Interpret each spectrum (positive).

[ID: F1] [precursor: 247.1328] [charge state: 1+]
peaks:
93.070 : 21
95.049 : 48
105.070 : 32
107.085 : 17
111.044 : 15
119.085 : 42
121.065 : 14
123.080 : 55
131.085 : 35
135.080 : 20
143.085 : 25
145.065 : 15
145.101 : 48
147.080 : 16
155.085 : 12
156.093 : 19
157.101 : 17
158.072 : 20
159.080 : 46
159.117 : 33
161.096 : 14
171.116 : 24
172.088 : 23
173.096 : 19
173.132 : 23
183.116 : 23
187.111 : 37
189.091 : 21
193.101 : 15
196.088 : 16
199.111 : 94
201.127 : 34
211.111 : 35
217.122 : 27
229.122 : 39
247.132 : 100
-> The ion is C15H19O3+. (p = 1.00). RT = 149 s.
Peak formulas, by exact mass: 93.070: C7H9+; 95.049: C6H7O+; 105.070: C8H9+; 107.085: C8H11+; 111.044: C6H7O2+; 119.085: C9H11+; 121.065: C8H9O+; 131.085: C10H11+; 143.085: C11H11+; 145.065: C10H9O+; 145.101: C11H13+; 147.080: C10H11O+; 155.085: C12H11+; 156.093: C12H12+•; 157.101: C12H13+; 158.072: C11H10O+•; 159.080: C11H11O+; 159.117: C12H15+; 161.096: C11H13O+; 171.116: C13H15+; 172.088: C12H12O+•; 173.096: C12H13O+; 173.132: C13H17+; 183.116: C14H15+; 187.111: C13H15O+; 189.091: C12H13O2+; 193.101: C15H13+; 196.088: C14H12O+•; 199.111: C14H15O+; 201.127: C14H17O+; 211.111: C15H15O+; 217.122: C14H17O2+; 229.122: C15H17O2+; 247.132: precursor

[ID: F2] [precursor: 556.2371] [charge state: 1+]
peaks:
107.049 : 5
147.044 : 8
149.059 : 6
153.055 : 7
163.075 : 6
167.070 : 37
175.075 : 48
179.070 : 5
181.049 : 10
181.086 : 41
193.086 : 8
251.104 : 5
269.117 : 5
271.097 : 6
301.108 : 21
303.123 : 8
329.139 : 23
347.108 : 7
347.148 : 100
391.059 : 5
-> The ion is C26H38NO12+. (p = 1.00). RT = 149 s.
Peak formulas, by exact mass: 107.049: C7H7O+; 147.044: C9H7O2+; 149.059: C9H9O2+; 153.055: C8H9O3+; 163.075: C10H11O2+; 167.070: C9H11O3+; 175.075: C11H11O2+; 179.070: C10H11O3+; 181.049: C9H9O4+; 181.086: C10H13O3+; 193.086: C11H13O3+; 269.117: C17H17O3+; 271.097: C16H15O4+; 301.108: C20H15NO2+•; 303.123: C17H19O5+; 329.139: C19H21O5+; 347.148: C19H23O6+

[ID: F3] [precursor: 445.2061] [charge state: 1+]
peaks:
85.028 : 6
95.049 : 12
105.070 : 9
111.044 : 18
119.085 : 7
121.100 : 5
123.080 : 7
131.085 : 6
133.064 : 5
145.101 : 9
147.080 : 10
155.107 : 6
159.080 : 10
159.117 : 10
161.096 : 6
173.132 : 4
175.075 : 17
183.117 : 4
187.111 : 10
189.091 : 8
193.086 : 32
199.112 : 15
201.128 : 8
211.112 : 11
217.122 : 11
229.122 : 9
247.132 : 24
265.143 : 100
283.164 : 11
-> [M+H]+ of C21H32O10; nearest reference CC(C=CC1(O)C2(C)COC1(C)CC(OC1OC(CO)C(O)C(O)C1O)C2)=CC(=O)O, or a close isomer. RT = 150 s.
Peak formulas, by exact mass: 85.028: C4H5O2+; 95.049: C6H7O+; 105.070: C8H9+; 111.044: C6H7O2+; 119.085: C9H11+; 131.085: C10H11+; 133.064: C9H9O+; 145.101: C11H13+; 147.080: C10H11O+; 159.080: C11H11O+; 159.117: C12H15+; 161.096: C11H13O+; 173.132: C13H17+; 175.075: C11H11O2+; 183.117: C14H15+; 187.111: C13H15O+; 189.091: C12H13O2+; 193.086: C11H13O3+; 199.112: C14H15O+; 201.128: C14H17O+; 211.112: C15H15O+; 217.122: C14H17O2+; 229.122: C15H17O2+; 247.132: C15H19O3+; 265.143: C15H21O4+

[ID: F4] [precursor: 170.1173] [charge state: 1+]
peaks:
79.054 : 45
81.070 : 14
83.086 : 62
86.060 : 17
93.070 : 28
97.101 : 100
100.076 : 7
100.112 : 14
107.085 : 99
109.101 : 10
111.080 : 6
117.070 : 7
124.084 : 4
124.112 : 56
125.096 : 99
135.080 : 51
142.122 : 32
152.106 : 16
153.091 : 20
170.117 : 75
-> The ion is C9H16NO2+. (p = 1.00). RT = 150 s.
Peak formulas, by exact mass: 79.054: C6H7+; 81.070: C6H9+; 83.086: C6H11+; 86.060: C4H8NO+; 93.070: C7H9+; 97.101: C7H13+; 100.076: C5H10NO+; 100.112: C6H14N+; 107.085: C8H11+; 109.101: C8H13+; 111.080: C7H11O+; 117.070: C9H9+; 124.112: C8H14N+; 142.122: C8H16NO+; 152.106: C9H14NO+; 153.091: C9H13O2+; 170.117: precursor
Candidates for C9H17NO3 [M+H-H2O]+, with the chance of each: 9-amino-9-oxononanoic acid, NC(=O)CCCCCCCC(=O)O: 10%; none of these: 90%

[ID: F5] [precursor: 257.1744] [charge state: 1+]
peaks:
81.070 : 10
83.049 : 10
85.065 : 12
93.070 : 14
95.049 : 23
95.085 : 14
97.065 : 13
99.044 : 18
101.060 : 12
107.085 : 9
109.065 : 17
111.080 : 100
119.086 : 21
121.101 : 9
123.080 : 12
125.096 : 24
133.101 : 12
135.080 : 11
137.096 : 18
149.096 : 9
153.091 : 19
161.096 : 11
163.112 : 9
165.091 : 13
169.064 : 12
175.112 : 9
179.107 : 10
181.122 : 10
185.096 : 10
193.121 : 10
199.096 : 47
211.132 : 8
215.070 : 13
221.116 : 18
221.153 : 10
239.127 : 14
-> The ion is C14H25O4+. (p = 0.94). RT = 152 s.
Peak formulas, by exact mass: 81.070: C6H9+; 83.049: C5H7O+; 85.065: C5H9O+; 93.070: C7H9+; 95.049: C6H7O+; 95.085: C7H11+; 97.065: C6H9O+; 99.044: C5H7O2+; 101.060: C5H9O2+; 107.085: C8H11+; 109.065: C7H9O+; 111.080: C7H11O+; 119.086: C9H11+; 133.101: C10H13+; 137.096: C9H13O+; 153.091: C9H13O2+; 161.096: C11H13O+; 163.112: C11H15O+; 175.112: C12H15O+; 179.107: C11H15O2+; 181.122: C11H17O2+; 193.121: C12H17O2+; 199.096: C10H15O4+; 211.132: C12H19O3+; 221.153: C14H21O2+

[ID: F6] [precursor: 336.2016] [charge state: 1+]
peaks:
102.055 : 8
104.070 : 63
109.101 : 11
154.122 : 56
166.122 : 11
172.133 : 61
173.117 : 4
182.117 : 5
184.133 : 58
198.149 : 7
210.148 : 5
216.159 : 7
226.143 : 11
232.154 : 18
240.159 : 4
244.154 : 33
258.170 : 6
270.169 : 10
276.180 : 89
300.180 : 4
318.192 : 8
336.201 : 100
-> Ion C15H30NO7+, likely [M+H]+ of C15H29NO7; structure open. (p = 0.97). RT = 152 s.
Peak formulas, by exact mass: 102.055: C4H8NO2+; 104.070: C4H10NO2+; 109.101: C8H13+; 154.122: C9H16NO+; 166.122: C10H16NO+; 172.133: C9H18NO2+; 173.117: C9H17O3+; 182.117: C10H16NO2+; 184.133: C10H18NO2+; 198.149: C11H20NO2+; 210.148: C12H20NO2+; 216.159: C11H22NO3+; 226.143: C12H20NO3+; 232.154: C11H22NO4+; 240.159: C13H22NO3+; 244.154: C12H22NO4+; 258.170: C13H24NO4+; 270.169: C14H24NO4+; 276.180: C13H26NO5+; 300.180: C15H26NO5+; 318.192: C15H28NO6+; 336.201: precursor

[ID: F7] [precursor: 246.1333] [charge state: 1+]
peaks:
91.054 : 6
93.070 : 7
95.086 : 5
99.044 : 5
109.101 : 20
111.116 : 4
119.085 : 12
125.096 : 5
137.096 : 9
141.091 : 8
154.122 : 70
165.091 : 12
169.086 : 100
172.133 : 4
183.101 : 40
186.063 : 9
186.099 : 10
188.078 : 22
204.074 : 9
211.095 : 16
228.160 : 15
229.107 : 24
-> The ion is C11H20NO5+. (p = 1.00). RT = 152 s.
Peak formulas, by exact mass: 91.054: C7H7+; 93.070: C7H9+; 95.086: C7H11+; 99.044: C5H7O2+; 109.101: C8H13+; 111.116: C8H15+; 119.085: C9H11+; 137.096: C9H13O+; 141.091: C8H13O2+; 154.122: C9H16NO+; 165.091: C10H13O2+; 169.086: C9H13O3+; 172.133: C9H18NO2+; 183.101: C10H15O3+; 211.095: C11H15O4+; 229.107: C11H17O5+

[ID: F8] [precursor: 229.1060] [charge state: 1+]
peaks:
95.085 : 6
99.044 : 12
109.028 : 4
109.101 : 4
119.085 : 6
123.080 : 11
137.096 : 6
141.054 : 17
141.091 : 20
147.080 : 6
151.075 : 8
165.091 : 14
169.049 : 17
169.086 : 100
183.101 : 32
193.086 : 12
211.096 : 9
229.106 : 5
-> The ion is C11H17O5+. (p = 1.00). RT = 153 s.
Peak formulas, by exact mass: 95.085: C7H11+; 99.044: C5H7O2+; 109.028: C6H5O2+; 109.101: C8H13+; 119.085: C9H11+; 137.096: C9H13O+; 141.054: C7H9O3+; 141.091: C8H13O2+; 147.080: C10H11O+; 151.075: C9H11O2+; 165.091: C10H13O2+; 169.049: C8H9O4+; 169.086: C9H13O3+; 183.101: C10H15O3+; 193.086: C11H13O3+; 211.096: C11H15O4+; 229.106: precursor

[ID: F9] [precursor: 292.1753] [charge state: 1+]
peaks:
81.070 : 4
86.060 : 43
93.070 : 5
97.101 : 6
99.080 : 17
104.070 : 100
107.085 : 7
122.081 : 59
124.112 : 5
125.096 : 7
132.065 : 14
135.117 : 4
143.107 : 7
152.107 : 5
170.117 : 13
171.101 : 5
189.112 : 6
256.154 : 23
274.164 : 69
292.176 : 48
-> Ion C13H26NO6+, likely [M+H]+ of C13H25NO6; structure open. (p = 0.91). RT = 153 s.
Peak formulas, by exact mass: 81.070: C6H9+; 86.060: C4H8NO+; 93.070: C7H9+; 97.101: C7H13+; 99.080: C6H11O+; 104.070: C4H10NO2+; 107.085: C8H11+; 122.081: C4H12NO3+; 124.112: C8H14N+; 132.065: C5H10NO3+; 135.117: C10H15+; 143.107: C8H15O2+; 152.107: C9H14NO+; 170.117: C9H16NO2+; 171.101: C9H15O3+; 189.112: C9H17O4+; 256.154: C13H22NO4+; 274.164: C13H24NO5+; 292.176: precursor

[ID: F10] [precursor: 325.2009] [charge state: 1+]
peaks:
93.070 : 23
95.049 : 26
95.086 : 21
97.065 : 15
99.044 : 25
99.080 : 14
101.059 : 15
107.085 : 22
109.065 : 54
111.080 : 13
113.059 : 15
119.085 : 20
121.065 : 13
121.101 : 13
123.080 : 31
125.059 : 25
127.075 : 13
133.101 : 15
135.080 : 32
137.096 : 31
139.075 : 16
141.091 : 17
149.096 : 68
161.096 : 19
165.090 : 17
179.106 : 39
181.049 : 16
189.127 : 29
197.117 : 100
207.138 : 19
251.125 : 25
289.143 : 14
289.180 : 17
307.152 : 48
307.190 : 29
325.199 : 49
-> Ion formula probably C18H29O5+. (p = 0.77). RT = 153 s.
Peak formulas, by exact mass: 93.070: C7H9+; 95.049: C6H7O+; 95.086: C7H11+; 97.065: C6H9O+; 99.044: C5H7O2+; 99.080: C6H11O+; 101.059: C5H9O2+; 107.085: C8H11+; 109.065: C7H9O+; 111.080: C7H11O+; 113.059: C6H9O2+; 119.085: C9H11+; 121.065: C8H9O+; 125.059: C7H9O2+; 127.075: C7H11O2+; 133.101: C10H13+; 137.096: C9H13O+; 139.075: C8H11O2+; 141.091: C8H13O2+; 149.096: C10H13O+; 161.096: C11H13O+; 165.090: C10H13O2+; 179.106: C11H15O2+; 181.049: C9H9O4+; 189.127: C13H17O+; 197.117: C11H17O3+; 207.138: C13H19O2+; 289.180: C18H25O3+; 307.190: C18H27O4+; 325.199: precursor

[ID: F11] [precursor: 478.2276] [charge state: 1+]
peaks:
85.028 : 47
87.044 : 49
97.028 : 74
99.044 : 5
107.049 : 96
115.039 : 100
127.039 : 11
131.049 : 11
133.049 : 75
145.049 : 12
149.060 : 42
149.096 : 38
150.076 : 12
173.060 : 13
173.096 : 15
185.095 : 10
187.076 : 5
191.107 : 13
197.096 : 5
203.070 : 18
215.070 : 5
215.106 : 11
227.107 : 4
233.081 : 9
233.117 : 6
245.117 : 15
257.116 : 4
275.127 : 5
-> [M+NH4]+ of C21H32O11; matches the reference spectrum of CC(CCc1ccc(O)cc1)OC1OC(COC2OCC(O)(CO)C2O)C(O)C(O)C1O. Stereochemistry is not determined. RT = 154 s.
Peak formulas, by exact mass: 85.028: C4H5O2+; 87.044: C4H7O2+; 97.028: C5H5O2+; 107.049: C7H7O+; 115.039: C5H7O3+; 127.039: C6H7O3+; 131.049: C9H7O+; 133.049: C5H9O4+; 145.049: C6H9O4+; 149.060: C9H9O2+; 149.096: C10H13O+; 150.076: C5H12NO4+; 173.060: C11H9O2+; 173.096: C12H13O+; 185.095: C13H13O+; 187.076: C12H11O2+; 191.107: C12H15O2+; 197.096: C14H13O+; 203.070: C12H11O3+; 215.070: C13H11O3+; 215.106: C14H15O2+; 233.081: C13H13O4+; 233.117: C14H17O3+; 245.117: C15H17O3+; 257.116: C16H17O3+

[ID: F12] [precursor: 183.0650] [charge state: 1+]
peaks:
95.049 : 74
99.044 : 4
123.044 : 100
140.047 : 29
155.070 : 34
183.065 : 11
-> Ion C9H11O4+, likely [M+H]+ of C9H10O4; structure open. (p = 0.96). RT = 154 s.
Peak formulas, by exact mass: 95.049: C6H7O+; 99.044: C5H7O2+; 123.044: C7H7O2+; 140.047: C7H8O3+•; 155.070: C8H11O3+; 183.065: precursor
Candidates for C9H10O4 [M+H]+, with the chance of each: Syringaldehyde, COc1cc(C=O)cc(OC)c1O: 28%; 5-hydroxy-2,4-dimethoxybenzaldehyde, COc1cc(OC)c(C=O)cc1O: 3%; 4-hydroxy-2,5-dimethoxybenzaldehyde, COc1cc(C=O)c(OC)cc1O: 3%; none of these: 66%

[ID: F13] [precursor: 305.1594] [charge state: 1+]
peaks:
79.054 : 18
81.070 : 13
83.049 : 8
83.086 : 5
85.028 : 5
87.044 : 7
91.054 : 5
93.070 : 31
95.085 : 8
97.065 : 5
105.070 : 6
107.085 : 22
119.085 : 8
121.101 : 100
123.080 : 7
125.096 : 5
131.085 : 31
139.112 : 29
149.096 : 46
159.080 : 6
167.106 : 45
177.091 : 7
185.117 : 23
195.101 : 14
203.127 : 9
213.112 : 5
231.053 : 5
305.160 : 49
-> Ion C14H25O7+, likely [M+H]+ of C14H24O7; structure open. (p = 0.81). RT = 156 s.
Peak formulas, by exact mass: 79.054: C6H7+; 81.070: C6H9+; 83.049: C5H7O+; 83.086: C6H11+; 85.028: C4H5O2+; 87.044: C4H7O2+; 91.054: C7H7+; 93.070: C7H9+; 95.085: C7H11+; 97.065: C6H9O+; 105.070: C8H9+; 107.085: C8H11+; 119.085: C9H11+; 131.085: C10H11+; 139.112: C9H15O+; 149.096: C10H13O+; 159.080: C11H11O+; 167.106: C10H15O2+; 177.091: C11H13O2+; 185.117: C10H17O3+; 195.101: C11H15O3+; 203.127: C10H19O4+; 213.112: C11H17O4+; 305.160: precursor

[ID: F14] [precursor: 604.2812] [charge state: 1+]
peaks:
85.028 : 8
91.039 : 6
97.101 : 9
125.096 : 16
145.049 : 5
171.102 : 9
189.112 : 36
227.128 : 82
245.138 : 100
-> Ion C24H46NO16+, likely [M+NH4]+ of C24H42O16; structure open. (p = 0.99). RT = 156 s.
Peak formulas, by exact mass: 85.028: C4H5O2+; 91.039: C3H7O3+; 97.101: C7H13+; 145.049: C6H9O4+; 171.102: C9H15O3+; 189.112: C9H17O4+; 227.128: C12H19O4+; 245.138: C12H21O5+

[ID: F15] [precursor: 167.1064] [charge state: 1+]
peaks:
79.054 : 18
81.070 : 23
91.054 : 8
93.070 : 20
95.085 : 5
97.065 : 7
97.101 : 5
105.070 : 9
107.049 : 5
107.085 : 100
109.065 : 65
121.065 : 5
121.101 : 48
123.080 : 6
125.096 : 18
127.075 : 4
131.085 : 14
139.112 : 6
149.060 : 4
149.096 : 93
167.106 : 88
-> The ion is C10H15O2+. (p = 1.00). RT = 157 s.
Peak formulas, by exact mass: 79.054: C6H7+; 81.070: C6H9+; 91.054: C7H7+; 93.070: C7H9+; 95.085: C7H11+; 97.065: C6H9O+; 97.101: C7H13+; 105.070: C8H9+; 107.049: C7H7O+; 107.085: C8H11+; 109.065: C7H9O+; 121.065: C8H9O+; 127.075: C7H11O2+; 131.085: C10H11+; 139.112: C9H15O+; 149.096: C10H13O+; 167.106: precursor

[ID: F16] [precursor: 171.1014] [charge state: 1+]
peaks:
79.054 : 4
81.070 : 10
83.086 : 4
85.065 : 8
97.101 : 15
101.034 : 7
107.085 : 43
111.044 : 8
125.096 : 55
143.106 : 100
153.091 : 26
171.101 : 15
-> The ion is C9H15O3+. (p = 1.00). RT = 157 s.
Peak formulas, by exact mass: 79.054: C6H7+; 81.070: C6H9+; 83.086: C6H11+; 85.065: C5H9O+; 97.101: C7H13+; 107.085: C8H11+; 111.044: C6H7O2+; 143.106: C8H15O2+; 153.091: C9H13O2+; 171.101: precursor

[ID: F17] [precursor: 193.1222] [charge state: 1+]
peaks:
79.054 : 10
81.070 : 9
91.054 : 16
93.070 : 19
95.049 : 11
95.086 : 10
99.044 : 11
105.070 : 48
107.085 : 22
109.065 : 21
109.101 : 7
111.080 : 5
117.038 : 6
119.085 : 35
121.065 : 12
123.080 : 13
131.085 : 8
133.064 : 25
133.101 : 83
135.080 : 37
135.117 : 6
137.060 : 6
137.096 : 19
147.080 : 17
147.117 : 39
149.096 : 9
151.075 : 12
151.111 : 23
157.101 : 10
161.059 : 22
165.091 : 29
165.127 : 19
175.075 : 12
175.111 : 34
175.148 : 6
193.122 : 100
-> The ion is C12H17O2+. (p = 0.99). RT = 162 s.
Peak formulas, by exact mass: 79.054: C6H7+; 81.070: C6H9+; 91.054: C7H7+; 93.070: C7H9+; 95.049: C6H7O+; 95.086: C7H11+; 99.044: C5H7O2+; 105.070: C8H9+; 107.085: C8H11+; 109.065: C7H9O+; 109.101: C8H13+; 111.080: C7H11O+; 119.085: C9H11+; 121.065: C8H9O+; 131.085: C10H11+; 133.064: C9H9O+; 133.101: C10H13+; 135.117: C10H15+; 137.060: C8H9O2+; 137.096: C9H13O+; 147.080: C10H11O+; 147.117: C11H15+; 149.096: C10H13O+; 151.075: C9H11O2+; 151.111: C10H15O+; 157.101: C12H13+; 165.091: C10H13O2+; 165.127: C11H17O+; 175.111: C12H15O+; 193.122: precursor

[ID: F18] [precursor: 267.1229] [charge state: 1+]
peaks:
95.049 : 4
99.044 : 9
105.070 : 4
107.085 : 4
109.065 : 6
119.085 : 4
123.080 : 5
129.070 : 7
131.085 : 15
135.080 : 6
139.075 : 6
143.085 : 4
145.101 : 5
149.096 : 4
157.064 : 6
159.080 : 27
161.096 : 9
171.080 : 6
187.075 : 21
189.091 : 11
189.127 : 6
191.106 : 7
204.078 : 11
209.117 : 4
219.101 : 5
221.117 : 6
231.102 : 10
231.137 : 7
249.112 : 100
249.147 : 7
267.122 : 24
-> The ion is C14H19O5+. (p = 1.00). RT = 162 s.
Peak formulas, by exact mass: 95.049: C6H7O+; 99.044: C5H7O2+; 105.070: C8H9+; 107.085: C8H11+; 109.065: C7H9O+; 119.085: C9H11+; 129.070: C10H9+; 131.085: C10H11+; 139.075: C8H11O2+; 143.085: C11H11+; 145.101: C11H13+; 149.096: C10H13O+; 157.064: C11H9O+; 159.080: C11H11O+; 161.096: C11H13O+; 171.080: C12H11O+; 187.075: C12H11O2+; 189.091: C12H13O2+; 189.127: C13H17O+; 191.106: C12H15O2+; 204.078: C12H12O3+•; 209.117: C12H17O3+; 219.101: C13H15O3+; 221.117: C13H17O3+; 231.102: C14H15O3+; 249.112: C14H17O4+; 267.122: precursor

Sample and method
Organism listed for the study: Homo sapiens
Instrument: Q Exactive
Study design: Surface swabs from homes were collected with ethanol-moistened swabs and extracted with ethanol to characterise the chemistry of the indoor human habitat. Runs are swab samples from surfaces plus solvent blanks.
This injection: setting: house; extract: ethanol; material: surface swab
Project: Homechem LCMS data
Repository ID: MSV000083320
